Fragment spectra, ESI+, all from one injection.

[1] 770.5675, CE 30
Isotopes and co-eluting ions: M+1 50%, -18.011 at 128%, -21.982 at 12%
57.0708 (6) <C4H9+>; 67.0550 (5) <C5H7+>; 71.0863 (7) <C5H11+>; 81.0706 (8) <C6H9+>; 85.1018 (4) <C6H13+>; 86.0971 (8) <C5H12N+>; 93.0704 (6) <C7H9+>; 95.0861 (9) <C7H11+>; 109.1017 (4) <C8H13+>; 184.0733 (100) <C5H15NO4P+>; 185.0767 (6); 629.5503 (18) <C41H73O4+>; 630.5538 (10)
Interpretation: Composition C43H81NO8P+; not identified further. Class: Glycerophospholipids. RT = 609 s

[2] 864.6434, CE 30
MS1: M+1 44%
86.0970 (7) <C5H12N+>; 117.1389 (4); 184.0733 (100) <C5H15NO4P+>; 185.0766 (6)
Interpretation: Fragments are those of a phosphatidylcholine. Mass fits PC 42:5, C50H90NO8P, as [M+H]+. Sum composition; the individual chains are not resolved. RT = 611 s

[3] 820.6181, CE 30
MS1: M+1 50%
86.0971 (8) <C5H12N+>; 184.0733 (100) <C5H15NO4P+>; 185.0769 (6)
Interpretation: ether phosphatidylcholine; PC O-40:6; C48H86NO7P; [M+H]+. Sum composition; the individual chains are not resolved. RT = 609 s

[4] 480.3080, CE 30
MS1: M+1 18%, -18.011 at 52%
57.0708 (11) <C4H9+>; 67.0549 (13) <C5H7+>; 69.0708 (15) <C5H9+>; 81.0708 (18) <C6H9+>; 83.0862 (17) <C6H11+>; 88.1129 (16) <C5H14N+>; 92.0793 (42); 95.0861 (13) <C7H11+>; 97.1017 (11) <C7H13+>; 102.0728 (7); 104.1076 (10); 106.0896 (8); 121.1012 (11) <C9H13+>; 136.9400 (25); 174.1589 (9); 339.2891 (100); 340.2929 (41); 389.3879 (8); 400.3161 (10)
Interpretation: [M+H]+ of LPE 18:1, C23H46NO7P (rule-based lipid annotation). Double-bond position and branching are not determined. RT = 613 s

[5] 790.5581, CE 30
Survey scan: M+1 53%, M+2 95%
86.0971 (9) <C5H12N+>; 124.9999 (4) <C2H6O4P+>; 184.0733 (100) <C5H15NO4P+>; 185.0768 (14)
Interpretation: Likely formula C42H80NO10P ([M+H]+, ion C42H81NO10P+). Class: Glycerophospholipids. RT = 611 s

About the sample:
Species: Homo sapiens
Mass spectrometer: Thermo Q Exactive Orbitrap
Study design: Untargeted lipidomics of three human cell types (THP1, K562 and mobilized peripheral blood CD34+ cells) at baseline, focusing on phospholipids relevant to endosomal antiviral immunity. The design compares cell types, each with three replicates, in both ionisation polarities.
Material: cultured cells
Strain: THP1
Genotype: IFITM3 overexpression
Sample: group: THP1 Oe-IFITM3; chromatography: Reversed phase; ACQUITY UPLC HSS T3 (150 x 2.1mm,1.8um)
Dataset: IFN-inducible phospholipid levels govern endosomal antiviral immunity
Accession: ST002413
